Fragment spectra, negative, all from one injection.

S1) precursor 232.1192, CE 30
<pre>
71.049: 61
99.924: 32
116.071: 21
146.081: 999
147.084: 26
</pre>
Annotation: Ion formula C10H18NO5-; adduct and structure open. Likely class: Carboxylic acids and derivatives. Estimated probability 0.99. Eluted at 7.4 min.
Fragment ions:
71.049: C4H7O-
146.081: C6H12NO3- loss of C4H6O2

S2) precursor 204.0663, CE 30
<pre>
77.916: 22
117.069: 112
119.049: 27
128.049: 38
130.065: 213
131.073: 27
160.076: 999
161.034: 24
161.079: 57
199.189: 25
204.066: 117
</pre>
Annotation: Ion C11H10NO3-, likely [M-H]- of C11H11NO3; structure open. Estimated probability 0.98. Eluted at 7.4 min.
Fragment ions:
117.069: C9H9- loss of C2HNO3
130.065: C9H8N- loss of C2H2O3
160.076: C10H10NO- loss of CO2
204.066: C11H10NO3- precursor
Possible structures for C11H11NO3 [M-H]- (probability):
N-Cinnamoylglycine, O=C(O)CNC(=O)C=Cc1ccccc1: 48%
other: 52%

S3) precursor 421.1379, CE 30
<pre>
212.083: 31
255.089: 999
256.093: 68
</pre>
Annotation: Ion formula C18H21N4O8-; adduct and structure open. Likely class: Pteridines and derivatives. Estimated probability 1.00. Eluted at 7.6 min.
Fragment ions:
255.089: C6H15N4O7-

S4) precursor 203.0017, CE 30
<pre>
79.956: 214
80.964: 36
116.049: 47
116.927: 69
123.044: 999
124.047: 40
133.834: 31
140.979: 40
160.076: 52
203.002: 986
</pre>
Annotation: Ion C7H7O5S-, likely [M-H]- of C7H8O5S; structure open. Likely class: Organic sulfuric acids and derivatives. Estimated probability 0.98. Eluted at 7.7 min.
Fragment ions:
123.044: C7H7O2- loss of SO3
203.002: C7H7O5S- precursor

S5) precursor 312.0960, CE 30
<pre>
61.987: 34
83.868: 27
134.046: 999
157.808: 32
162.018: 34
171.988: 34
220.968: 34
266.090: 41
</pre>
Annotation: Ion formula C11H14N5O6-; adduct and structure open. Likely class: Purine nucleosides. Estimated probability 1.00. Eluted at 7.8 min.
Fragment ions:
266.090: C10H12N5O4- loss of CH2O2

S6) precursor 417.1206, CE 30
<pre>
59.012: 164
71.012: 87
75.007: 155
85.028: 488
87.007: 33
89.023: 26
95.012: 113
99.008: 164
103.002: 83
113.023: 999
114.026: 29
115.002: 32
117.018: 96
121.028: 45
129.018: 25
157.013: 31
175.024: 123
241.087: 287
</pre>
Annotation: Ion C21H21O9-, likely [M-H]- of C21H22O9; structure open. Estimated probability 0.99. Eluted at 7.8 min.
Fragment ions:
59.012: C2H3O2-
71.012: C3H3O2-
75.007: C2H3O3-
85.028: C4H5O2-
95.012: C5H3O2-
99.008: C4H3O3-
103.002: C3H3O4-
113.023: C5H5O3-
117.018: C4H5O4-
121.028: C7H5O2-
175.024: C6H7O6-
241.087: C15H13O3-
Possible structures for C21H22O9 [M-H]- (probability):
Equol 4'-O-glucuronide, O=C(O)C1OC(Oc2ccc(C3COc4cc(O)ccc4C3)cc2)C(O)C(O)C1O: 15%
Equol 7-O-glucuronide, O=C(O)C1OC(Oc2ccc3c(c2)OCC(c2ccc(O)cc2)C3)C(O)C(O)C1O: 13%
other: 72%

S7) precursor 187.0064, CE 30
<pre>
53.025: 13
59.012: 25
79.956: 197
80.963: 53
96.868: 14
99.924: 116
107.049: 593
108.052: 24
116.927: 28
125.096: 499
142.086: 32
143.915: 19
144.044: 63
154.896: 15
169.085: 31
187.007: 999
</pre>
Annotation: Ion C7H7O4S-, likely [M-H]- of C7H8O4S; structure open. Likely class: Organic sulfuric acids and derivatives. Estimated probability 0.97. Eluted at 7.9 min.
Fragment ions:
59.012: C2H3O2-
80.963: HO3S-
107.049: C7H7O- loss of SO3
187.007: C7H7O4S- precursor
Possible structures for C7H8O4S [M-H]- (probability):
o-cresol sulfate, Cc1ccccc1OS(=O)(=O)O: 10%
p-Cresol sulfate, Cc1ccc(OS(=O)(=O)O)cc1: 9%
(3-methylphenyl) hydrogen sulfate, Cc1cccc(OS(=O)(=O)O)c1: 4%
other: 77%

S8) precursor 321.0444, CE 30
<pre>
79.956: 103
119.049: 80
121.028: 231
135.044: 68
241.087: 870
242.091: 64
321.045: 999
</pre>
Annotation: Ion C15H13O6S-, likely [M-H]- of C15H14O6S; structure open. Estimated probability 0.96. Eluted at 9.1 min.
Fragment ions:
119.049: C8H7O-
121.028: C7H5O2-
135.044: C8H7O2-
241.087: C15H13O3- loss of SO3
Possible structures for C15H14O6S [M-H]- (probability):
O=S(=O)(O)Oc1ccc(C2COc3cc(O)ccc3C2)cc1: 42%
O=S(=O)(O)Oc1ccc2c(c1)OCC(c1ccc(O)cc1)C2 (in silico): 4%
other: 54%

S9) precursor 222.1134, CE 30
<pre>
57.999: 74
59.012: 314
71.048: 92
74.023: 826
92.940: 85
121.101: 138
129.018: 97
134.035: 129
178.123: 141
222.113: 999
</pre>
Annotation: Ion C12H16NO3-, likely [M-H]- of C12H17NO3; structure open. Likely class: Carboxylic acids and derivatives. Estimated probability 0.80. Eluted at 9.3 min.
Fragment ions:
59.012: C2H3O2-
71.048: C4H7O-
74.023: C2H4NO2-
121.101: C9H13-
178.123: C11H16NO- loss of CO2
222.113: C12H16NO3- precursor

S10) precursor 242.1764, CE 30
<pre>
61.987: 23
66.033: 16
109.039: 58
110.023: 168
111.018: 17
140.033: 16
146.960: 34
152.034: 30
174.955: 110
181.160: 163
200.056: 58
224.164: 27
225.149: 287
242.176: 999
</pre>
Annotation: Ion C13H24NO3-, likely [M-H]- of C13H25NO3; structure open. Likely class: Fatty Acyls. Estimated probability 0.96. Eluted at 9.4 min.
Fragment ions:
66.033: C4H4N-
110.023: C5H4NO2-
181.160: C12H21O- loss of CH3NO2
224.164: C13H22NO2- loss of H2O
225.149: C13H21O3- loss of NH3
242.176: C13H24NO3- precursor
Possible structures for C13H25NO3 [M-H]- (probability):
13-amino-13-oxotridecanoic acid, NC(=O)CCCCCCCCCCCC(=O)O (in silico): 19%
other: 81%

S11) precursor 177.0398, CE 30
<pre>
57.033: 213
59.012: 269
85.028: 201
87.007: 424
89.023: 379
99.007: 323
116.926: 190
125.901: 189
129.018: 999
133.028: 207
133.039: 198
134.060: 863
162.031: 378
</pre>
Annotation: Ion formula C6H9O6-; adduct and structure open. Estimated probability 1.00. Eluted at 9.5 min.
Fragment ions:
57.033: C3H5O-
59.012: C2H3O2-
85.028: C4H5O2- loss of C2H4O4
87.007: C3H3O3- loss of C3H6O3
89.023: C3H5O3- loss of C3H4O3
99.007: C4H3O3- loss of C2H6O3
129.018: C5H5O4- loss of CH4O2

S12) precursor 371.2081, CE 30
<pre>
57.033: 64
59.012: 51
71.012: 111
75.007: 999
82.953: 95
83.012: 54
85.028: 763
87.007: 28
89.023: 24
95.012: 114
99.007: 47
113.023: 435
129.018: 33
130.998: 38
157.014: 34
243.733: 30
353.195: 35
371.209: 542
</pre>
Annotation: Ion C19H31O7-, likely [M-H]- of C19H32O7; structure open. Estimated probability 0.99. Eluted at 10.8 min.
Fragment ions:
57.033: C3H5O-
59.012: C2H3O2-
71.012: C3H3O2-
75.007: C2H3O3-
83.012: C4H3O2-
85.028: C4H5O2-
95.012: C5H3O2-
99.007: C4H3O3-
113.023: C5H5O3-

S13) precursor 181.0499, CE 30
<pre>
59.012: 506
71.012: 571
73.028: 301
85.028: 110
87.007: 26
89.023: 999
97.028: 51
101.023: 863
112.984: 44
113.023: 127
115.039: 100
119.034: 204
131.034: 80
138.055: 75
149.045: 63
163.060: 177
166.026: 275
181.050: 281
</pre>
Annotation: Ion formula C9H9O4-; adduct and structure open. Estimated probability 1.00. Eluted at 11.3 min.
Fragment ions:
59.012: C2H3O2-
71.012: C3H3O2-
73.028: C3H5O2-
85.028: C4H5O2- loss of C5H4O2
89.023: C3H5O3- loss of C6H4O
97.028: C5H5O2- loss of C4H4O2
101.023: C4H5O3- loss of C5H4O
113.023: C5H5O3- loss of C4H4O
115.039: C5H7O3- loss of C4H2O
131.034: C5H7O4- loss of C4H2
181.050: C9H9O4- precursor

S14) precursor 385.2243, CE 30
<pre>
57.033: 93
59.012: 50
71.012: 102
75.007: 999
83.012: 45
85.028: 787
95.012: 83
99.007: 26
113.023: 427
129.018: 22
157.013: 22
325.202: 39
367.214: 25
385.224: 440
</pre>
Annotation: Ion C20H33O7-, likely [M-H]- of C20H34O7; structure open. Estimated probability 0.99. Eluted at 11.5 min.
Fragment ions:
57.033: C3H5O-
59.012: C2H3O2-
71.012: C3H3O2-
75.007: C2H3O3-
83.012: C4H3O2-
85.028: C4H5O2-
95.012: C5H3O2-
113.023: C5H5O3-

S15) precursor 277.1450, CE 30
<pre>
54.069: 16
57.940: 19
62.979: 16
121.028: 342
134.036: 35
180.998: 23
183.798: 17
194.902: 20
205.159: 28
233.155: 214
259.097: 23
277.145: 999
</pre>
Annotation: Ion C16H21O4-, likely [M-H]- of C16H22O4; structure open. Estimated probability 0.95. Eluted at 11.7 min.
Fragment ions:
121.028: C7H5O2-
205.159: C14H21O- loss of C2O3
233.155: C15H21O2- loss of CO2
Possible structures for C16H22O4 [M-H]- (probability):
Mono(2-ethylhexyl) terephthalate, CCCCC(CC)COC(=O)c1ccc(C(=O)O)cc1: 7%
3-(2-ethylhexoxycarbonyl)benzoic acid, CCCCC(CC)COC(=O)c1cccc(C(=O)O)c1: 5%
other: 88%

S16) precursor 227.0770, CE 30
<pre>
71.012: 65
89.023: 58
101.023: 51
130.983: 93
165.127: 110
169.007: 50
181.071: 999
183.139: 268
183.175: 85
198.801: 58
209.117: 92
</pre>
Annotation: Ion formula C7H15O8-; adduct and structure open. Estimated probability 0.98. Eluted at 12.1 min.
Fragment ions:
71.012: C3H3O2-
89.023: C3H5O3-
101.023: C4H5O3-
130.983: H3O8- loss of C7H12
181.071: C6H13O6- loss of CH2O2

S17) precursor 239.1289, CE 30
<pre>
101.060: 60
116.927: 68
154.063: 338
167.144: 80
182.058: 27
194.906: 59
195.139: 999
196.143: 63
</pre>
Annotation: Ion C13H19O4-, likely [M-H]- of C13H20O4; structure open. Estimated probability 0.98. Eluted at 12.5 min.
Fragment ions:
101.060: C5H9O2-
167.144: C11H19O- loss of C2O3
195.139: C12H19O2- loss of CO2
Possible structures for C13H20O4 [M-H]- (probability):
CC(C)CC(=O)C1=C(O)C(CC(C)C)OC1=O: 7%
CC(C)(C)C(=O)C1(O)OC(=O)C=C1C(C)(C)C (in silico): 7%
other: 86%

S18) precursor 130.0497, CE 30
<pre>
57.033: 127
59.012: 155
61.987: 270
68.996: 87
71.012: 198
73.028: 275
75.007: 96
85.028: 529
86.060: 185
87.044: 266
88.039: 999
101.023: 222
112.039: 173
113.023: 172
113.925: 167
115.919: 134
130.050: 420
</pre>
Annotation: Ion formula C5H8NO3-; adduct and structure open. Estimated probability 1.00. Eluted at 12.5 min.
Fragment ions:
57.033: C3H5O- loss of C2H3NO2
59.012: C2H3O2- loss of C3H5NO
68.996: C3HO2- loss of C2H7NO
71.012: C3H3O2- loss of C2H5NO
73.028: C3H5O2- loss of C2H3NO
75.007: C2H3O3- loss of C3H5N
85.028: C4H5O2- loss of CH3NO
86.060: C4H8NO- loss of CO2
87.044: C4H7O2- loss of HNCO
88.039: C3H6NO2- loss of C2H2O
101.023: C4H5O3- loss of CH3N
112.039: C5H6NO2- loss of H2O
113.023: C5H5O3- loss of NH3
130.050: C5H8NO3- precursor

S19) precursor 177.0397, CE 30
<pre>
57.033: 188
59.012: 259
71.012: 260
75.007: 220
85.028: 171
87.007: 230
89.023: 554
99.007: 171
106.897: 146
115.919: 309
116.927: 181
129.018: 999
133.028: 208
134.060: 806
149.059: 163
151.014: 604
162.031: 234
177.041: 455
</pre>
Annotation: Ion formula C6H9O6-; adduct and structure open. Estimated probability 0.99. Eluted at 12.6 min.
Fragment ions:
57.033: C3H5O-
59.012: C2H3O2-
71.012: C3H3O2-
75.007: C2H3O3-
85.028: C4H5O2- loss of C2H4O4
87.007: C3H3O3- loss of C3H6O3
89.023: C3H5O3- loss of C3H4O3
99.007: C4H3O3- loss of C2H6O3
129.018: C5H5O4- loss of CH4O2
177.041: C6H9O6- precursor

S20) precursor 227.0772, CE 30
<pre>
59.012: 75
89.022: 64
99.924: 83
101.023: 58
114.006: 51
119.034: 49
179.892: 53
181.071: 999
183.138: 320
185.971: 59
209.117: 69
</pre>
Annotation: Ion formula C7H15O8-; adduct and structure open. Likely class: Organooxygen compounds. Estimated probability 0.98. Eluted at 12.7 min.
Fragment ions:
59.012: C2H3O2-
89.022: C3H5O3-
101.023: C4H5O3-
119.034: C4H7O4-
181.071: C6H13O6- loss of CH2O2

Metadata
Sample origin: Mus musculus
Acquired on: Thermo Q Exactive Orbitrap
Time: day 21 after surgery
Strain: C57BL/6
Material: kidney
Method: negative mode
Treatment: sham surgery
Dataset: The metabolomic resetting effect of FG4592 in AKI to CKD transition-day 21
